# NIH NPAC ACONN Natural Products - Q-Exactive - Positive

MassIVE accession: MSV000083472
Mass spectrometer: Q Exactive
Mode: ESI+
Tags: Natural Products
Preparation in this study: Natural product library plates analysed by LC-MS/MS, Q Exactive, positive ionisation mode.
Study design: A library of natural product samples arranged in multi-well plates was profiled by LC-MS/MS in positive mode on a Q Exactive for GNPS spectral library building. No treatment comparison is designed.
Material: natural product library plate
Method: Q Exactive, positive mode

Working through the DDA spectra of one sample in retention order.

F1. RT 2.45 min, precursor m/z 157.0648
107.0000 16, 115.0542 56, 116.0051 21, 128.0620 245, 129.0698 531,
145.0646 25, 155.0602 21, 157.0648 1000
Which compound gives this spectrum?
Ion formula C11H9O+; adduct and structure open.
Fragment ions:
- 115.0542: C9H7+ loss of C2H2O
- 128.0620: C10H8+•
- 129.0698: C10H9+ loss of CO

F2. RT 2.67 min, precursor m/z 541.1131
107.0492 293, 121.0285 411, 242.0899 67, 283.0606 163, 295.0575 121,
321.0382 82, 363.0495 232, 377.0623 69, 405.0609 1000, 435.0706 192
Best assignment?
Ion formula C30H21O10+; adduct and structure open. Likely class: 2-arylbenzofuran flavonoids.
Fragment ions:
- 107.0492: C7H7O+
- 121.0285: C7H5O2+
- 283.0606: C16H11O5+
- 363.0495: C20H11O7+
- 405.0609: C22H13O8+
- 435.0706: C23H15O9+
Structure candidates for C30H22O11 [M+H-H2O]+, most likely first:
- 0.30 O=C1c2c(O)cc(O)cc2OC12c1c(cc(O)c3c1OC(c1ccc(O)cc1)C(O)C3)OC2(O)c1ccc(O)cc1
- 0.70 none of these

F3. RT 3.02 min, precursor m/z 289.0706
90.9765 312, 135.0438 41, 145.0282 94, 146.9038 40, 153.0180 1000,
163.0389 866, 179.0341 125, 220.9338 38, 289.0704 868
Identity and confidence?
Eriodictyol, C15H12O6, [M+H]+, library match (level 2). SMILES O=C1CC(c2ccc(O)c(O)c2)Oc2cc(O)cc(O)c21 Could also be O=C1c2cc(O)cc(O)c2OCC1c1ccc(O)c(O)c1. Compound class: Phenylpropanoids and polyketides / Flavonoids.
Fragment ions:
- 135.0438: C8H7O2+
- 145.0282: C9H5O2+
- 153.0180: C7H5O4+
- 163.0389: C9H7O3+
- 179.0341: C9H7O4+
- 289.0704: C15H13O6+ precursor

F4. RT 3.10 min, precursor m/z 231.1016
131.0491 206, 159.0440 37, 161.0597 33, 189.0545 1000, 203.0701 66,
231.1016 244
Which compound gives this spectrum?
Ion formula C14H15O3+; adduct and structure open. Likely class: Coumarins and derivatives.
Fragment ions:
- 131.0491: C9H7O+
- 189.0545: C11H9O3+ loss of C3H6
- 203.0701: C12H11O3+ loss of C2H4
- 231.1016: C14H15O3+ precursor

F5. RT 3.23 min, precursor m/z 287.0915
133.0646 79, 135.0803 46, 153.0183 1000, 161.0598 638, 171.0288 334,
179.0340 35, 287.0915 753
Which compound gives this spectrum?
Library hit: isosakuranetin; C16H14O5; [M+H]+; COc1ccc(C2CC(=O)c3c(O)cc(O)cc3O2)cc1. Regioisomers cannot be ruled out by MS2. Class: Phenylpropanoids and polyketides / Flavonoids.
Fragment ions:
- 133.0646: C9H9O+
- 135.0803: C9H11O+
- 153.0183: C7H5O4+
- 161.0598: C10H9O2+
- 171.0288: C7H7O5+
- 179.0340: C9H7O4+ (*C1CC(=O)c2c(O)cc(O)cc2O1)
- 287.0915: C16H15O5+ precursor

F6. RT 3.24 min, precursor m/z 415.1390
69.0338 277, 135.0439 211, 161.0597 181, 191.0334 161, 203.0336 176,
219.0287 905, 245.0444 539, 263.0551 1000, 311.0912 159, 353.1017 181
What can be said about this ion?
Ion formula C22H23O8+; adduct and structure open. Likely class: Flavonoids.
Fragment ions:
- 69.0338: C4H5O+
- 135.0439: C8H7O2+
- 161.0597: C10H9O2+
- 191.0334: C10H7O4+
- 203.0336: C11H7O4+
- 219.0287: C11H7O5+
- 245.0444: C13H9O5+
- 263.0551: C13H11O6+
- 311.0912: C18H15O5+
- 353.1017: C20H17O6+ loss of C2H6O2

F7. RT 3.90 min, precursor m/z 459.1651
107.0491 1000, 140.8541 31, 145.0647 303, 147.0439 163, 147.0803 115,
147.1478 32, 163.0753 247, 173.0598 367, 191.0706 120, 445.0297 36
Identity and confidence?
Level 4: C24H27O9+.
Fragment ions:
- 107.0491: C7H7O+
- 145.0647: C10H9O+
- 147.0439: C9H7O2+
- 147.0803: C10H11O+
- 163.0753: C10H11O2+
- 173.0598: C11H9O2+
- 191.0706: C11H11O3+

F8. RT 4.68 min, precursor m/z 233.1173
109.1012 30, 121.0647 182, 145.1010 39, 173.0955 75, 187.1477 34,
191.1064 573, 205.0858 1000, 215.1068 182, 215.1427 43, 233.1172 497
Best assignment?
Ion formula C14H17O3+; adduct and structure open.
Fragment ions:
- 121.0647: C8H9O+
- 173.0955: C12H13O+ loss of C2H4O2
- 191.1064: C12H15O2+ loss of C2H2O
- 205.0858: C12H13O3+ loss of C2H4
- 215.1068: C14H15O2+ loss of H2O
- 233.1172: C14H17O3+ precursor

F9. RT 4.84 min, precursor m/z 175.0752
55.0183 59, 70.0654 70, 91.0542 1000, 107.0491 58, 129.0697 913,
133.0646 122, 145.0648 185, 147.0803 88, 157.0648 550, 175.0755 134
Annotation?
C11H11O2+; most likely C11H10O2 as [M+H]+. No structure assigned.
Fragment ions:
- 55.0183: C3H3O+
- 91.0542: C7H7+ loss of C4H4O2
- 107.0491: C7H7O+ loss of C4H4O
- 129.0697: C10H9+ loss of CH2O2
- 133.0646: C9H9O+ loss of C2H2O
- 145.0648: C10H9O+ loss of CH2O
- 147.0803: C10H11O+ loss of CO
- 157.0648: C11H9O+ loss of H2O
- 175.0755: C11H11O2+ precursor

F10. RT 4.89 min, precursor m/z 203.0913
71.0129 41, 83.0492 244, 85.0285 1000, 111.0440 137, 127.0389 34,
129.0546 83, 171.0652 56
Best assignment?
Ion formula C9H15O5+; adduct and structure open.
Fragment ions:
- 71.0129: C3H3O2+
- 83.0492: C5H7O+
- 85.0285: C4H5O2+
- 111.0440: C6H7O2+ loss of C3H8O3
- 129.0546: C6H9O3+ loss of C3H6O2
- 171.0652: C8H11O4+ loss of CH4O

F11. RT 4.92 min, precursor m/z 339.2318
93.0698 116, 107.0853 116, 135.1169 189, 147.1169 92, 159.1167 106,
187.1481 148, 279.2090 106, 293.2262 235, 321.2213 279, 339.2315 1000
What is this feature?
Ion formula C23H31O2+; adduct and structure open. Likely class: Steroids and steroid derivatives.
Fragment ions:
- 93.0698: C7H9+
- 107.0853: C8H11+
- 135.1169: C10H15+
- 147.1169: C11H15+
- 159.1167: C12H15+
- 187.1481: C14H19+
- 293.2262: C22H29+ loss of CH2O2
- 321.2213: C23H29O+ loss of H2O
- 339.2315: C23H31O2+ precursor

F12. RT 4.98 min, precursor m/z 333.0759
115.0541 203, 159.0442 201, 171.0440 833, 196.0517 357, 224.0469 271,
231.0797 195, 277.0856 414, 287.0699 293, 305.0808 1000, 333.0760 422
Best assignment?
Ion formula C20H13O5+; adduct and structure open. Likely class: Naphthalenes.
Fragment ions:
- 115.0541: C9H7+
- 159.0442: C10H7O2+
- 171.0440: C11H7O2+
- 196.0517: C13H8O2+•
- 224.0469: C14H8O3+•
- 231.0797: C17H11O+
- 277.0856: C18H13O3+ loss of C2O2
- 287.0699: C19H11O3+ loss of CH2O2
- 305.0808: C19H13O4+ loss of CO
- 333.0760: C20H13O5+ precursor

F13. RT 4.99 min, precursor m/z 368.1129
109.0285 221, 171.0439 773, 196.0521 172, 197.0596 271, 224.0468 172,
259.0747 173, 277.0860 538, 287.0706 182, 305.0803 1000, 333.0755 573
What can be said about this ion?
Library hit: O=C1C=CC2(Oc3cccc4cccc(c34)O2)C23OC12C(O)C=CC3O; C20H14O6; [M+NH4]+. No standard was run, so an isomer is possible. (Benzenoids / Naphthalenes).
Fragment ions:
- 109.0285: C6H5O2+
- 171.0439: C11H7O2+
- 196.0521: C13H8O2+•
- 197.0596: C13H9O2+
- 224.0468: C14H8O3+•
- 259.0747: C18H11O2+
- 277.0860: C18H13O3+ loss of C2H5NO3
- 287.0706: C19H11O3+ loss of CH7NO3
- 305.0803: C19H13O4+ loss of CH5NO2
- 333.0755: C20H13O5+ loss of H2O + NH3

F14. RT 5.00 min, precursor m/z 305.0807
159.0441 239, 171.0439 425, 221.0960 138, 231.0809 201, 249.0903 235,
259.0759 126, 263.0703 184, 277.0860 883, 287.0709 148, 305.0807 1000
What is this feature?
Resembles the [M+H-2H2O]+ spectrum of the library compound (OC1C=CC(O)C23OC12C(O)C=CC31Oc2cccc3cccc(c23)O1, m/z 317.0808); the precursor differs by -C. That gives C19H13O4+. The scaffold is a hypothesis. Co-elutes with F12, which gives this ion as a fragment: possibly formed in the source.
Fragment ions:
- 159.0441: C10H7O2+
- 171.0439: C11H7O2+
- 221.0960: C16H13O+ loss of C3O3
- 231.0809: C17H11O+ loss of C2H2O3
- 249.0903: C17H13O2+ loss of C2O2
- 259.0759: C18H11O2+ loss of CH2O2
- 263.0703: C17H11O3+ loss of C2H2O
- 277.0860: C18H13O3+ loss of CO
- 287.0709: C19H11O3+ loss of H2O
- 305.0807: C19H13O4+ precursor

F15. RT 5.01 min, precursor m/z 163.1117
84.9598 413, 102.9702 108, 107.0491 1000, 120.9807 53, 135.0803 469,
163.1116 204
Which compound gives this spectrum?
Ion formula C11H15O+; adduct and structure open.
Fragment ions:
- 107.0491: C7H7O+ loss of C4H8
- 135.0803: C9H11O+ loss of C2H4
- 163.1116: C11H15O+ precursor

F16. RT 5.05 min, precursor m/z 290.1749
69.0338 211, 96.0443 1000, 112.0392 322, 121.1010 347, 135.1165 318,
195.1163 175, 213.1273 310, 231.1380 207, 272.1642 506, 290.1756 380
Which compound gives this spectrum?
Ion formula C17H24NO3+; adduct and structure open.
Fragment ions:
- 69.0338: C4H5O+
- 96.0443: C5H6NO+
- 112.0392: C5H6NO2+
- 121.1010: C9H13+
- 135.1165: C10H15+
- 195.1163: C15H15+ loss of C2H9NO3
- 213.1273: C15H17O+ loss of C2H7NO2
- 231.1380: C15H19O2+ loss of C2H5NO
- 272.1642: C17H22NO2+ loss of H2O
- 290.1756: C17H24NO3+ precursor

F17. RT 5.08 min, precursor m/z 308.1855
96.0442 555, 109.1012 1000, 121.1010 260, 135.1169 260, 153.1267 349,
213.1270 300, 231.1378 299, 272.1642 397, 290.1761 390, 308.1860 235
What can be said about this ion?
C17H26NO4+; most likely C17H25NO4 as [M+H]+. No structure assigned.
Fragment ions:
- 96.0442: C5H6NO+
- 109.1012: C8H13+
- 121.1010: C9H13+
- 135.1169: C10H15+
- 153.1267: C10H17O+
- 213.1270: C15H17O+ loss of C2H9NO3
- 231.1378: C15H19O2+ loss of C2H7NO2
- 272.1642: C17H22NO2+ loss of 2 H2O
- 308.1860: C17H26NO4+ precursor
Structure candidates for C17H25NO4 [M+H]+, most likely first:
- 0.35 9-Methylstreptimidone, CC=CC(C)=CC(C)C(=O)CC(O)CC1CC(=O)NC(=O)C1
- 0.20 C=CC(C)=CC(C)C(=O)C(C)C(O)CC1CC(=O)NC(=O)C1
- 0.04 Antibiotic S 632-C, CC=CC(C)=CC(C)C(=O)CC1CC(CC(N)=O)CC(=O)O1
- 0.41 none of these

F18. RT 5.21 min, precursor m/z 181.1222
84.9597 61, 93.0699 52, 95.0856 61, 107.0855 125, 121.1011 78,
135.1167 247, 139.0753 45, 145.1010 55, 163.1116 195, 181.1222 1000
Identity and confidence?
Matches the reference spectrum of Dihydroactinidiolide. Formula C11H16O2, ion [M+H]+, structure C1(C)(C)CCCC2(C)OC(=O)C=C12. (Benzofurans).
Fragment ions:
- 93.0699: C7H9+ loss of C4H8O2
- 95.0856: C7H11+ loss of C4H6O2
- 107.0855: C8H11+ loss of C3H6O2
- 121.1011: C9H13+ loss of C2H4O2
- 135.1167: C10H15+ loss of CH2O2
- 139.0753: C8H11O2+ loss of C3H6
- 145.1010: C11H13+ loss of 2 H2O
- 163.1116: C11H15O+ loss of H2O
- 181.1222: C11H17O2+ precursor

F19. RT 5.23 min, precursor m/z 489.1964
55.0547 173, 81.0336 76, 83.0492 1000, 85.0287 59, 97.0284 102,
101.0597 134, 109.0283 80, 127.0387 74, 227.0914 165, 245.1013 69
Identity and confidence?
Ion formula C22H33O12+; adduct and structure open.
Fragment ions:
- 55.0547: C4H7+
- 81.0336: C5H5O+
- 83.0492: C5H7O+
- 85.0287: C4H5O2+
- 97.0284: C5H5O2+
- 101.0597: C5H9O2+
- 109.0283: C6H5O2+
- 127.0387: C6H7O3+
- 227.0914: C11H15O5+
- 245.1013: C11H17O6+

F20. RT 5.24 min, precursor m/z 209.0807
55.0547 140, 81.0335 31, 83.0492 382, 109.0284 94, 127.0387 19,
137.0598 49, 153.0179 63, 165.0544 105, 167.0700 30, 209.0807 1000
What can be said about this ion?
Ion formula C11H13O4+; adduct and structure open.
Fragment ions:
- 55.0547: C4H7+
- 81.0335: C5H5O+
- 83.0492: C5H7O+
- 109.0284: C6H5O2+
- 127.0387: C6H7O3+ loss of C5H6O
- 137.0598: C8H9O2+ loss of C3H4O2
- 153.0179: C7H5O4+ loss of C4H8
- 165.0544: C9H9O3+ loss of C2H4O
- 167.0700: C9H11O3+ loss of C2H2O
- 209.0807: C11H13O4+ precursor

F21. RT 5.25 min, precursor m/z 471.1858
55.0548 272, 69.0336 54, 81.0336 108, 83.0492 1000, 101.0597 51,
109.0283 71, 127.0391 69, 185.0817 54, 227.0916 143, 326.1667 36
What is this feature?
Ion formula C22H31O11+; adduct and structure open.
Fragment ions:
- 55.0548: C4H7+
- 69.0336: C4H5O+
- 81.0336: C5H5O+
- 83.0492: C5H7O+
- 101.0597: C5H9O2+
- 109.0283: C6H5O2+
- 127.0391: C6H7O3+
- 185.0817: C9H13O4+
- 227.0916: C11H15O5+

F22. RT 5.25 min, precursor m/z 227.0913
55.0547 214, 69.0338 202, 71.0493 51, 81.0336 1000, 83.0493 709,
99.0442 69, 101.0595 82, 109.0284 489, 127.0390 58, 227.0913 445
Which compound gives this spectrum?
Ion formula C11H15O5+; adduct and structure open. Co-elutes with F19, which gives this ion as a fragment: possibly formed in the source.
Fragment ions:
- 55.0547: C4H7+
- 69.0338: C4H5O+
- 71.0493: C4H7O+
- 81.0336: C5H5O+
- 83.0493: C5H7O+
- 99.0442: C5H7O2+
- 101.0595: C5H9O2+
- 109.0284: C6H5O2+
- 127.0390: C6H7O3+
- 227.0913: C11H15O5+ precursor

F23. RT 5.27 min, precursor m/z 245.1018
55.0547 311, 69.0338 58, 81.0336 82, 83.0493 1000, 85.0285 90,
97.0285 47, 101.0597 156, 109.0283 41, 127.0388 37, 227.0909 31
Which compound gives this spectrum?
Level 3: related to the [M+H]+ ion of 2-methyl-3-[(2S,3R,4S,5S,6R)-3,4,5-trihydroxy-6-(hydroxymethyl)oxan-2-yl]oxypyran-4-one, Cc1occc(=O)c1OC1OC(CO)C(O)C(O)C1O, with -CO2 (-43.9898 Da). Likely C11H16O6, observed as [M+H]+. Probably a carboxyl group missing; the site is not known. Treat the relationship as a lead only.
Fragment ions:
- 69.0338: C4H5O+
- 81.0336: C5H5O+
- 83.0493: C5H7O+
- 85.0285: C4H5O2+
- 97.0285: C5H5O2+
- 101.0597: C5H9O2+
- 109.0283: C6H5O2+
- 127.0388: C6H7O3+

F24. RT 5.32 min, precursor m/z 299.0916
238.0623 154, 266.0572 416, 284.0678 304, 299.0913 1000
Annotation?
[M+H]+, C17H14O5, COc1cc2oc(-c3ccccc3)cc(=O)c2c(O)c1OC, 5-hydroxy-6,7-dimethoxyflavone [level 2]. Belongs to Phenylpropanoids and polyketides > Flavonoids.
Fragment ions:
- 238.0623: C15H10O3+•
- 266.0572: C16H10O4+•
- 284.0678: C16H12O5+•
- 299.0913: C17H15O5+ precursor

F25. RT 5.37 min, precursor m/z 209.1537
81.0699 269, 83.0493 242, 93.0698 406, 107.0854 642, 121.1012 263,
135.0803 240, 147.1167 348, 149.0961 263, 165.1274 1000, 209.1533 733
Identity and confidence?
Ion formula C13H21O2+; adduct and structure open.
Fragment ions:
- 81.0699: C6H9+
- 83.0493: C5H7O+
- 93.0698: C7H9+
- 107.0854: C8H11+
- 121.1012: C9H13+ loss of C4H8O2
- 135.0803: C9H11O+ loss of C4H10O
- 147.1167: C11H15+ loss of C2H6O2
- 149.0961: C10H13O+ loss of C3H8O
- 165.1274: C11H17O+ loss of C2H4O
- 209.1533: C13H21O2+ precursor

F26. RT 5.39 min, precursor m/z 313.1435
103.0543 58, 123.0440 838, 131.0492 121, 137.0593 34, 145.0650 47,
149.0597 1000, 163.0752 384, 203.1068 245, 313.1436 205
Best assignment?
Ion formula C19H21O4+; adduct and structure open.
Fragment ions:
- 103.0543: C8H7+
- 123.0440: C7H7O2+
- 131.0492: C9H7O+
- 145.0650: C10H9O+
- 149.0597: C9H9O2+
- 163.0752: C10H11O2+
- 203.1068: C13H15O2+
- 313.1436: C19H21O4+ precursor

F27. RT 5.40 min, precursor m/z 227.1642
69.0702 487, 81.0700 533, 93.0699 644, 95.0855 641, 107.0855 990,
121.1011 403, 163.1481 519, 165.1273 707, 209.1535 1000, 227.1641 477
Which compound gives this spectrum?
C13H23O3+; most likely C13H22O3 as [M+H]+. No structure assigned.
Fragment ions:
- 69.0702: C5H9+
- 81.0700: C6H9+
- 93.0699: C7H9+
- 95.0855: C7H11+
- 107.0855: C8H11+
- 121.1011: C9H13+
- 163.1481: C12H19+ loss of CH2O2 + H2O
- 165.1273: C11H17O+ loss of C2H6O2
- 209.1535: C13H21O2+ loss of H2O
- 227.1641: C13H23O3+ precursor

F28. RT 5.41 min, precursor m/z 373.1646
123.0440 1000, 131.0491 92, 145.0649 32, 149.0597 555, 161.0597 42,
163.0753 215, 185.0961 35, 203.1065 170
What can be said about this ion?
Ion formula C21H25O6+; adduct and structure open.
Fragment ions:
- 123.0440: C7H7O2+
- 131.0491: C9H7O+
- 149.0597: C9H9O2+
- 161.0597: C10H9O2+
- 163.0753: C10H11O2+
- 203.1065: C13H15O2+

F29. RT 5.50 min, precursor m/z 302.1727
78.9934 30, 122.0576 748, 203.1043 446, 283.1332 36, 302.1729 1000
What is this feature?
Ion formula C16H25NNaO3+; adduct and structure open.
Fragment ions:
- 122.0576: C5H9NNaO+
- 203.1043: C11H16NaO2+ loss of C5H9NO
- 302.1729: C16H25NNaO3+ precursor

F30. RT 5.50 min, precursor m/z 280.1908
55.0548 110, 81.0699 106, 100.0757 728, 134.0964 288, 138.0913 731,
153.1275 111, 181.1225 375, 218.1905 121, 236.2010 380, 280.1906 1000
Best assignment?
Ion formula C16H26NO3+; adduct and structure open.
Fragment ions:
- 55.0548: C4H7+
- 81.0699: C6H9+
- 100.0757: C5H10NO+
- 134.0964: C9H12N+
- 138.0913: C8H12NO+
- 153.1275: C10H17O+
- 181.1225: C11H17O2+ loss of C5H9NO
- 218.1905: C15H24N+ loss of CH2O3
- 236.2010: C15H26NO+ loss of CO2
- 280.1906: C16H26NO3+ precursor
